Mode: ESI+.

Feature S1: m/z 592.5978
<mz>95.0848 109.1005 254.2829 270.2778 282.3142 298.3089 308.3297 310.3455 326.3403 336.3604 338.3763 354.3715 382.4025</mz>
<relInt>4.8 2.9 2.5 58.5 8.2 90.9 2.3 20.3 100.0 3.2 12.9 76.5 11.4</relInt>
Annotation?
Ion formula probably C39H78NO2+. Confidence 0.90. RT 70.7 min.
Peak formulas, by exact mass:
  95.0848 = C7H11+
  270.2778 = C17H36NO+
  282.3142 = C19H40N+
  298.3089 = C19H40NO+
  310.3455 = C21H44N+
  326.3403 = C21H44NO+
  338.3763 = C23H48N+
  354.3715 = C23H48NO+
  382.4025 = C25H52NO+

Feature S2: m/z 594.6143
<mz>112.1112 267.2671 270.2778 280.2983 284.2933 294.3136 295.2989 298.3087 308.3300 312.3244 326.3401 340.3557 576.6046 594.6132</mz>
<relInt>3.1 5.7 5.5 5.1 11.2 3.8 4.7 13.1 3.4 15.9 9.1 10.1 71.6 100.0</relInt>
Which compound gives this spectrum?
Ion C39H80NO2+, likely [M+H]+ of C39H79NO2; structure open. Confidence 0.88. RT 65.7 min.
Peak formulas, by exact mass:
  112.1112 = C7H14N+
  267.2671 = C18H35O+
  270.2778 = C17H36NO+
  280.2983 = C19H38N+
  284.2933 = C18H38NO+
  294.3136 = C20H40N+
  295.2989 = C20H39O+
  298.3087 = C19H40NO+
  308.3300 = C21H42N+
  312.3244 = C20H42NO+
  326.3401 = C21H44NO+
  340.3557 = C22H46NO+
  576.6046 = C39H78NO+
  594.6132 = precursor

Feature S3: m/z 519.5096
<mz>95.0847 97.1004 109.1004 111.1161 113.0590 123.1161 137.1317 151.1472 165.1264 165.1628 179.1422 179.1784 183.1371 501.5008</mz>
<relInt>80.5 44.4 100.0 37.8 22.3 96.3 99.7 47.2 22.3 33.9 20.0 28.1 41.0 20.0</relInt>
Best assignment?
Ion formula probably C35H67O2+. Confidence 0.81. RT 61.4 min.
Peak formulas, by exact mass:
  95.0847 = C7H11+
  97.1004 = C7H13+
  109.1004 = C8H13+
  111.1161 = C8H15+
  113.0590 = C6H9O2+
  123.1161 = C9H15+
  137.1317 = C10H17+
  151.1472 = C11H19+
  165.1264 = C11H17O+
  165.1628 = C12H21+
  179.1422 = C12H19O+
  179.1784 = C13H23+
  183.1371 = C11H19O2+
  501.5008 = C35H65O+

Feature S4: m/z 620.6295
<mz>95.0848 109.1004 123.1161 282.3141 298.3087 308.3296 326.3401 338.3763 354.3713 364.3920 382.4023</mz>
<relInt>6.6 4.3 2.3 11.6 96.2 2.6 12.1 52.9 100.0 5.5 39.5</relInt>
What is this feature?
Composition C41H82NO2+; not identified further. Confidence 0.97. RT 71.7 min.
Peak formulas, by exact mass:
  95.0848 = C7H11+
  109.1004 = C8H13+
  282.3141 = C19H40N+
  298.3087 = C19H40NO+
  326.3401 = C21H44NO+
  338.3763 = C23H48N+
  354.3713 = C23H48NO+
  364.3920 = C25H50N+
  382.4023 = C25H52NO+

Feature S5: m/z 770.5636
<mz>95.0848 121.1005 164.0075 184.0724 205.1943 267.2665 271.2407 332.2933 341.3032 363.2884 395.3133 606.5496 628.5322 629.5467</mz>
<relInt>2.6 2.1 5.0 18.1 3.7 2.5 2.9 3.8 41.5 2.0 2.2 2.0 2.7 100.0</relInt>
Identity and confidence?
Composition C43H81NO8P+; not identified further. Class: Glycerophospholipids. Confidence 1.00. RT 59.5 min.
Peak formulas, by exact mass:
  184.0724 = C5H15NO4P+
  341.3032 = C21H41O3+
  629.5467 = C41H73O4+

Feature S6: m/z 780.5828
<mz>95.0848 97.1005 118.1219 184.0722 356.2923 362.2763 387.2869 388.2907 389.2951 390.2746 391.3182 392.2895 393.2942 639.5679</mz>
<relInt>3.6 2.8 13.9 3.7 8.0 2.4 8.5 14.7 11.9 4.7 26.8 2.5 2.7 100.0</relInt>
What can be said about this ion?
Ion C45H83NO7P+, likely [M+H]+ of C45H82NO7P; structure open. Class: Glycerophospholipids. Confidence 0.94. RT 59.5 min.
Peak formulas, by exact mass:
  118.1219 = C6H16NO+
  356.2923 = C24H38NO+
  387.2869 = C25H39O3+
  390.2746 = C20H41NO4P+
  391.3182 = C25H43O3+
  639.5679 = C43H75O3+

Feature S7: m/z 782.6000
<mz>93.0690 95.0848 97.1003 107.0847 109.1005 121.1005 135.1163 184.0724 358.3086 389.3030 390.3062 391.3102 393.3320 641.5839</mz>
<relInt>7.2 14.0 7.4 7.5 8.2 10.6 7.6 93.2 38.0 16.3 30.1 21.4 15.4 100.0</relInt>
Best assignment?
Composition C45H85NO7P+; not identified further. Class: Glycerophospholipids. Confidence 0.99. RT 61.5 min.
Peak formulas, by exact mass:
  93.0690 = C7H9+
  95.0848 = C7H11+
  97.1003 = C7H13+
  107.0847 = C8H11+
  109.1005 = C8H13+
  121.1005 = C9H13+
  135.1163 = C10H15+
  184.0724 = C5H15NO4P+
  358.3086 = C24H40NO+
  389.3030 = C25H41O3+
  641.5839 = C43H77O3+

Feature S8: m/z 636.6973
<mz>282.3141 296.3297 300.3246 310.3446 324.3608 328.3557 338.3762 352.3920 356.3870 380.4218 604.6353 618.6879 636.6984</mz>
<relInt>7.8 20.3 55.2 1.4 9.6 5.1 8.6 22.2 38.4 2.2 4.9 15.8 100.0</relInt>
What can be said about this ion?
Ion formula probably C43H90NO+. Confidence 0.66. RT 71.6 min.
Peak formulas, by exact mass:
  282.3141 = C19H40N+
  296.3297 = C20H42N+
  300.3246 = C19H42NO+
  324.3608 = C22H46N+
  328.3557 = C21H46NO+
  338.3762 = C23H48N+
  352.3920 = C24H50N+
  356.3870 = C23H50NO+
  618.6879 = C43H88N+
  636.6984 = precursor

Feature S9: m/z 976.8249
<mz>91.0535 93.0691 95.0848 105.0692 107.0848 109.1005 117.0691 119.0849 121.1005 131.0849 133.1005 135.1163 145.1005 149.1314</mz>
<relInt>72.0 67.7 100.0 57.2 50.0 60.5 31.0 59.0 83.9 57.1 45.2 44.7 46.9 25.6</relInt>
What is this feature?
Ion formula probably C63H110NO6+. RT 71.5 min.
Peak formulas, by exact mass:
  91.0535 = C7H7+
  93.0691 = C7H9+
  95.0848 = C7H11+
  105.0692 = C8H9+
  107.0848 = C8H11+
  109.1005 = C8H13+
  117.0691 = C9H9+
  119.0849 = C9H11+
  121.1005 = C9H13+
  131.0849 = C10H11+
  133.1005 = C10H13+
  135.1163 = C10H15+
  145.1005 = C11H13+
  149.1314 = C11H17+

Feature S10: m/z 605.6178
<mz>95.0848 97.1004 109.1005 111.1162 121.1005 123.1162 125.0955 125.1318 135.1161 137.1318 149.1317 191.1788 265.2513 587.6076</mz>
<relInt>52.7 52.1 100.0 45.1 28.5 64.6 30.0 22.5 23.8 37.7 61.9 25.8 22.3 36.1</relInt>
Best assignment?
Ion C41H81O2+, likely [M+H]+ of C41H80O2; structure open. Confidence 0.76. RT 66.7 min.
Peak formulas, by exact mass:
  95.0848 = C7H11+
  97.1004 = C7H13+
  109.1005 = C8H13+
  111.1162 = C8H15+
  121.1005 = C9H13+
  123.1162 = C9H15+
  125.0955 = C8H13O+
  125.1318 = C9H17+
  135.1161 = C10H15+
  137.1318 = C10H17+
  149.1317 = C11H17+
  191.1788 = C14H23+
  265.2513 = C18H33O+
  587.6076 = C41H79O+

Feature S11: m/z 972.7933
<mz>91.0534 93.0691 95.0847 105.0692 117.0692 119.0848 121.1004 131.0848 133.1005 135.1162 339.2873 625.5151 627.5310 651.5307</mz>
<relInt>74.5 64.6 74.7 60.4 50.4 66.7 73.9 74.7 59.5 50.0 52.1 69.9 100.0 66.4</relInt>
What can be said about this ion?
Lipid: TG 60:10 (C63H102O6, [M+NH4]+). RT 70.6 min.
Peak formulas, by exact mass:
  91.0534 = C7H7+
  93.0691 = C7H9+
  95.0847 = C7H11+
  105.0692 = C8H9+
  117.0692 = C9H9+
  119.0848 = C9H11+
  121.1004 = C9H13+
  131.0848 = C10H11+
  133.1005 = C10H13+
  135.1162 = C10H15+
  339.2873 = C21H39O3+
  625.5151 = C41H69O4+
  627.5310 = C41H71O4+
  651.5307 = C43H71O4+

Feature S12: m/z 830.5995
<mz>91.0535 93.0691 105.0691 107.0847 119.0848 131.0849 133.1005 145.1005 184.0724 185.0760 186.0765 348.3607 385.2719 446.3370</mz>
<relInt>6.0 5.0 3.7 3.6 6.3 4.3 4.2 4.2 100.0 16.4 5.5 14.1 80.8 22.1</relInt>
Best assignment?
Composition C49H85NO7P+; not identified further. Class: Glycerophospholipids. Confidence 0.99. RT 61.2 min.
Peak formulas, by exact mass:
  91.0535 = C7H7+
  93.0691 = C7H9+
  119.0848 = C9H11+
  131.0849 = C10H11+
  133.1005 = C10H13+
  145.1005 = C11H13+
  184.0724 = C5H15NO4P+
  348.3607 = C24H46N+
  385.2719 = C25H37O3+
  446.3370 = C24H49NO4P+

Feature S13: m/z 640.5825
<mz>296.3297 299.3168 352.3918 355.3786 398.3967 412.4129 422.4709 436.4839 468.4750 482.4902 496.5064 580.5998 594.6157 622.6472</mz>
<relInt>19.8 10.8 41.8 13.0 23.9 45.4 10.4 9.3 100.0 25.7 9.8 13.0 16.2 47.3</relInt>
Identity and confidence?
Composition C39H78NO5+; not identified further. Class: Glycerolipids. Confidence 0.99. RT 64.7 min.
Peak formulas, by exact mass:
  296.3297 = C20H42N+
  352.3918 = C24H50N+
  398.3967 = C25H52NO2+
  412.4129 = C26H54NO2+
  422.4709 = C29H60N+
  436.4839 = C30H62N+
  468.4750 = C30H62NO2+
  482.4902 = C31H64NO2+
  496.5064 = C32H66NO2+

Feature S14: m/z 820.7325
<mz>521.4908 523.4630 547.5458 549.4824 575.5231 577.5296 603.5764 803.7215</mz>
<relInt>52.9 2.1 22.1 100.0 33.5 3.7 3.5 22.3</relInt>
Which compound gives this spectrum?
Composition C51H98NO6+; not identified further. Class: Glycerolipids. Confidence 0.96. RT 70.5 min.
Peak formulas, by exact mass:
  521.4908 = C34H65O3+
  549.4824 = C35H65O4+

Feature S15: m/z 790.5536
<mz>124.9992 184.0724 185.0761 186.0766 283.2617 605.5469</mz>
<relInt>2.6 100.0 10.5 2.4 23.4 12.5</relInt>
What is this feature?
Ion C42H81NO10P+, likely [M+H]+ of C42H80NO10P; structure open. Class: Glycerophospholipids. Confidence 0.91. RT 64.7 min.
Peak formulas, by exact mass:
  184.0724 = C5H15NO4P+
  283.2617 = C18H35O2+
  605.5469 = C39H73O4+

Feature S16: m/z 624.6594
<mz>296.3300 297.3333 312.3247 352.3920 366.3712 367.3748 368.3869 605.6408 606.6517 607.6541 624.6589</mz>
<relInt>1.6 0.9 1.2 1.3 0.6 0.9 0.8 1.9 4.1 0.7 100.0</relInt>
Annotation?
Ion C41H86NO2+, likely [M+H]+ of C41H85NO2; structure open. Confidence 0.72. RT 64.5 min.
Peak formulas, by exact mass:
  296.3300 = C20H42N+
  312.3247 = C20H42NO+
  352.3920 = C24H50N+
  368.3869 = C24H50NO+
  606.6517 = C41H84NO+
  624.6589 = precursor

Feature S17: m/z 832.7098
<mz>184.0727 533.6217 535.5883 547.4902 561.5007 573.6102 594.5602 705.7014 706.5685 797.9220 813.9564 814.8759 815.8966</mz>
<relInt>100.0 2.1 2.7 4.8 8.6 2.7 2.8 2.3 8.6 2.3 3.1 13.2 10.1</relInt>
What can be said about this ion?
Level 3: PC O-40:0 | C48H98NO7P | [M+H]+. Sum composition; the individual chains are not resolved. RT 70.0 min.
Peak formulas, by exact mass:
  184.0727 = C5H15NO4P+
  706.5685 = C39H81NO7P+

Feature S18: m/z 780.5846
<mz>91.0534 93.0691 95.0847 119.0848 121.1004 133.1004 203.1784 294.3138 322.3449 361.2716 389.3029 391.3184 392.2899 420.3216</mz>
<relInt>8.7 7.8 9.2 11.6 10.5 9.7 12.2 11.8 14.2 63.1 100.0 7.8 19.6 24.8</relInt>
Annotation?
Composition C45H83NO7P+; not identified further. Class: Glycerophospholipids. Confidence 1.00. RT 61.6 min.
Peak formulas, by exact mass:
  91.0534 = C7H7+
  93.0691 = C7H9+
  95.0847 = C7H11+
  119.0848 = C9H11+
  121.1004 = C9H13+
  133.1004 = C10H13+
  203.1784 = C15H23+
  294.3138 = C20H40N+
  322.3449 = C22H44N+
  361.2716 = C23H37O3+
  389.3029 = C25H41O3+
  391.3184 = C25H43O3+
  392.2899 = C20H43NO4P+
  420.3216 = C22H47NO4P+

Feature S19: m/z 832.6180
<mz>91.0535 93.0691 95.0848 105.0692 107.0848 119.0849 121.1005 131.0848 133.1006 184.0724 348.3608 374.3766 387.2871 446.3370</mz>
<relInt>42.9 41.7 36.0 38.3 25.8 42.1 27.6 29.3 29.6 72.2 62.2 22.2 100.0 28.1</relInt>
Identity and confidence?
Composition C49H87NO7P+; not identified further. Class: Glycerophospholipids. Confidence 0.97. RT 62.0 min.
Peak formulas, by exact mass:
  91.0535 = C7H7+
  93.0691 = C7H9+
  95.0848 = C7H11+
  105.0692 = C8H9+
  107.0848 = C8H11+
  119.0849 = C9H11+
  121.1005 = C9H13+
  131.0848 = C10H11+
  133.1006 = C10H13+
  184.0724 = C5H15NO4P+
  348.3608 = C24H46N+
  374.3766 = C26H48N+
  387.2871 = C25H39O3+
  446.3370 = C24H49NO4P+

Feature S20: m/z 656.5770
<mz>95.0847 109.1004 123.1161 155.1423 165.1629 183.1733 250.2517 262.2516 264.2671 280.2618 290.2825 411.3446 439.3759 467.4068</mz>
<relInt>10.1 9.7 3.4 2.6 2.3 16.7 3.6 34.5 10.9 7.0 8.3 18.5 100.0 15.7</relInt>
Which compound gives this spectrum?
Composition C39H78NO6+; not identified further. Confidence 1.00. RT 65.3 min.
Peak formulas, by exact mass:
  95.0847 = C7H11+
  109.1004 = C8H13+
  183.1733 = C12H23O+
  262.2516 = C18H32N+
  264.2671 = C18H34N+
  280.2618 = C18H34NO+
  290.2825 = C20H36N+
  411.3446 = C25H47O4+
  439.3759 = C27H51O4+
  467.4068 = C29H55O4+

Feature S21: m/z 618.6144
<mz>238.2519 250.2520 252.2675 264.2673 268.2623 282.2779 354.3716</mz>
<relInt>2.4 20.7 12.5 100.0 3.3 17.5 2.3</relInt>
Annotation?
ceramide; Cer 18:1;O2/23:0; C41H81NO3; [M+H-H2O]+. RT 65.8 min.
Peak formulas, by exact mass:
  250.2520 = C17H32N+
  252.2675 = C17H34N+
  264.2673 = C18H34N+
  282.2779 = C18H36NO+

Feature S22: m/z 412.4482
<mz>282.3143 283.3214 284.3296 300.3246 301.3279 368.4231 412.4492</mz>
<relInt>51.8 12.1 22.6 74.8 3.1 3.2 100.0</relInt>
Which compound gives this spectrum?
Ion C27H58NO+, likely [M]+ of C27H58NO; structure open. Class: Organonitrogen compounds. Confidence 0.92. RT 67.7 min.
Peak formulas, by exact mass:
  282.3143 = C19H40N+
  284.3296 = C19H42N+
  300.3246 = C19H42NO+
  368.4231 = C25H54N+
  412.4492 = precursor

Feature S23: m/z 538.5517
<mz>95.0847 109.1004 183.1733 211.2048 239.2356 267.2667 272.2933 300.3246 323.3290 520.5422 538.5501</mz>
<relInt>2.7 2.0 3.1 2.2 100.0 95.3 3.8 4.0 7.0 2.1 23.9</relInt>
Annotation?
Composition C35H72NO2+; not identified further. Confidence 0.93. RT 60.6 min.
Peak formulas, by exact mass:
  239.2356 = C16H31O+
  267.2667 = C18H35O+
  300.3246 = C19H42NO+
  323.3290 = C22H43O+
  538.5501 = precursor

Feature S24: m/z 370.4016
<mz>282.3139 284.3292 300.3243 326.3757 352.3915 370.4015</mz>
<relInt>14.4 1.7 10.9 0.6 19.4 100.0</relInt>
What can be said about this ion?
Ion C24H52NO+, likely [M+H]+ of C24H51NO; structure open. Confidence 0.82. RT 65.1 min.
Peak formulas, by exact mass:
  282.3139 = C19H40N+
  284.3292 = C19H42N+
  300.3243 = C19H42NO+
  352.3915 = C24H50N+
  370.4015 = precursor

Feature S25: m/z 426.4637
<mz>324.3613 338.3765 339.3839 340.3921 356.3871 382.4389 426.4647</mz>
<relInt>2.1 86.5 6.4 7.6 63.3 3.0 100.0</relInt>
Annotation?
Composition C28H60NO+; not identified further. Class: Organonitrogen compounds. Confidence 0.98. RT 69.1 min.
Peak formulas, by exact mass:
  338.3765 = C23H48N+
  340.3921 = C23H50N+
  356.3871 = C23H50NO+
  426.4647 = precursor

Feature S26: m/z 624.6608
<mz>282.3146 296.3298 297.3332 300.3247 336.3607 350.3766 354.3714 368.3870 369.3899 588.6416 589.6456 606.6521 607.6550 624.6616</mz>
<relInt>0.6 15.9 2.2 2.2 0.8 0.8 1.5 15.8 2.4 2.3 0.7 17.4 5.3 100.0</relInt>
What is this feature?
Ion C41H86NO2+, likely [M+H]+ of C41H85NO2; structure open. Confidence 0.90. RT 63.5 min.
Peak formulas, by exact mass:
  296.3298 = C20H42N+
  300.3247 = C19H42NO+
  336.3607 = C23H46N+
  354.3714 = C23H48NO+
  368.3870 = C24H50NO+
  588.6416 = C41H82N+
  606.6521 = C41H84NO+
  624.6616 = precursor

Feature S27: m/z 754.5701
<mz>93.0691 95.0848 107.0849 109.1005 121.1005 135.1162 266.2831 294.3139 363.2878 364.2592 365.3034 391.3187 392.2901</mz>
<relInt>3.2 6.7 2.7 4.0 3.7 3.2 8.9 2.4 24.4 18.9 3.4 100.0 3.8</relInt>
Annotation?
Composition C43H81NO7P+; not identified further. Class: Glycerophospholipids. Confidence 1.00. RT 59.9 min.
Peak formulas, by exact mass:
  95.0848 = C7H11+
  266.2831 = C18H36N+
  363.2878 = C23H39O3+
  364.2592 = C18H39NO4P+
  391.3187 = C25H43O3+

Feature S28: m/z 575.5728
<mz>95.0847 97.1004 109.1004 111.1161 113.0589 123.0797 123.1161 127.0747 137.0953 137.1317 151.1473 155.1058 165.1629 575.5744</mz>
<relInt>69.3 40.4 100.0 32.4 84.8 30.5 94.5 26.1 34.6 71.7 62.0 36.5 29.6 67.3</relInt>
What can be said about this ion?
Ion formula probably C39H75O2+. Confidence 0.56. RT 64.9 min.
Peak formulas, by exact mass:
  95.0847 = C7H11+
  97.1004 = C7H13+
  109.1004 = C8H13+
  111.1161 = C8H15+
  113.0589 = C6H9O2+
  123.0797 = C8H11O+
  123.1161 = C9H15+
  127.0747 = C7H11O2+
  137.0953 = C9H13O+
  137.1317 = C10H17+
  151.1473 = C11H19+
  155.1058 = C9H15O2+
  165.1629 = C12H21+
  575.5744 = precursor

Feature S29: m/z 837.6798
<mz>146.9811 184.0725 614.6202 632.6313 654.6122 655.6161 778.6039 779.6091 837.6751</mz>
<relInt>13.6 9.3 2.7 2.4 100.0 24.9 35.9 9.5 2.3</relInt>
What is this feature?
Ion C47H95N2NaO6P+, likely [M+Na]+ of C47H95N2O6P; structure open. Class: Sphingolipids. Confidence 0.99. RT 64.1 min.
Peak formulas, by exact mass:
  146.9811 = C2H5NaO4P+
  778.6039 = C44H86NNaO6P+
  837.6751 = precursor

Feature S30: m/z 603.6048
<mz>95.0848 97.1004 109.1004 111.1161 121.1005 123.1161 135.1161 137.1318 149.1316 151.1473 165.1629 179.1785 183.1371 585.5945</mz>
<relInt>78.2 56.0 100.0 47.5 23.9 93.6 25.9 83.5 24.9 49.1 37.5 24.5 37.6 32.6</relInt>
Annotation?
Precursor ion composition C41H79O2+; no structure assigned. RT 66.4 min.
Peak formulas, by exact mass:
  95.0848 = C7H11+
  97.1004 = C7H13+
  109.1004 = C8H13+
  111.1161 = C8H15+
  121.1005 = C9H13+
  123.1161 = C9H15+
  135.1161 = C10H15+
  137.1318 = C10H17+
  149.1316 = C11H17+
  151.1473 = C11H19+
  165.1629 = C12H21+
  179.1785 = C13H23+
  183.1371 = C11H19O2+
  585.5945 = C41H77O+

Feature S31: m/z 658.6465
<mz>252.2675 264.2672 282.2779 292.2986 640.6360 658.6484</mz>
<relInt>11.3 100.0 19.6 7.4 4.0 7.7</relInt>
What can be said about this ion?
[M+H-H2O]+ of Cer 18:1;O2/26:1, C44H85NO3 (rule-based lipid annotation). RT 66.5 min.
Peak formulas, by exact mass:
  252.2675 = C17H34N+
  264.2672 = C18H34N+
  282.2779 = C18H36NO+
  292.2986 = C20H38N+
  658.6484 = precursor

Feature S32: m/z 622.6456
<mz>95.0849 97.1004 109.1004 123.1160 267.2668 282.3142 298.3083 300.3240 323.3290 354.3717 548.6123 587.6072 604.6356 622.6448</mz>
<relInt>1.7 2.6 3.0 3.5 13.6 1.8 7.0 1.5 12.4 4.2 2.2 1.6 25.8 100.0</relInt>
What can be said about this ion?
Ion C41H84NO2+, likely [M+H]+ of C41H83NO2; structure open. Confidence 0.86. RT 67.6 min.
Peak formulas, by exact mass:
  95.0849 = C7H11+
  97.1004 = C7H13+
  109.1004 = C8H13+
  123.1160 = C9H15+
  267.2668 = C18H35O+
  282.3142 = C19H40N+
  298.3083 = C19H40NO+
  300.3240 = C19H42NO+
  323.3290 = C22H43O+
  354.3717 = C23H48NO+
  587.6072 = C41H79O+
  604.6356 = C41H82NO+
  622.6448 = precursor

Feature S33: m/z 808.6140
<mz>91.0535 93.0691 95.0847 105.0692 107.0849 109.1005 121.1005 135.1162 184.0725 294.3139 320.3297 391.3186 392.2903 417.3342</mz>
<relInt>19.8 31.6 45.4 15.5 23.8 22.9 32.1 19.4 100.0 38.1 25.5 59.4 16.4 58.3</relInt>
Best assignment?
Composition C47H87NO7P+; not identified further. Class: Glycerophospholipids. Confidence 0.96. RT 63.0 min.
Peak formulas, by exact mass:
  91.0535 = C7H7+
  93.0691 = C7H9+
  95.0847 = C7H11+
  105.0692 = C8H9+
  107.0849 = C8H11+
  109.1005 = C8H13+
  121.1005 = C9H13+
  135.1162 = C10H15+
  184.0725 = C5H15NO4P+
  294.3139 = C20H40N+
  320.3297 = C22H42N+
  391.3186 = C25H43O3+
  392.2903 = C20H43NO4P+
  417.3342 = C27H45O3+

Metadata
Source: Homo sapiens
Mass spectrometer: LTQ Orbitrap Velos
This injection: material: primary human microvascular endothelial cells; extract: MPLEx chloroform phase (lipids); treatment: mock infection; method: lipidomics, positive mode, HSS T3 column, LTQ Orbitrap Velos; time: 24 h
Title: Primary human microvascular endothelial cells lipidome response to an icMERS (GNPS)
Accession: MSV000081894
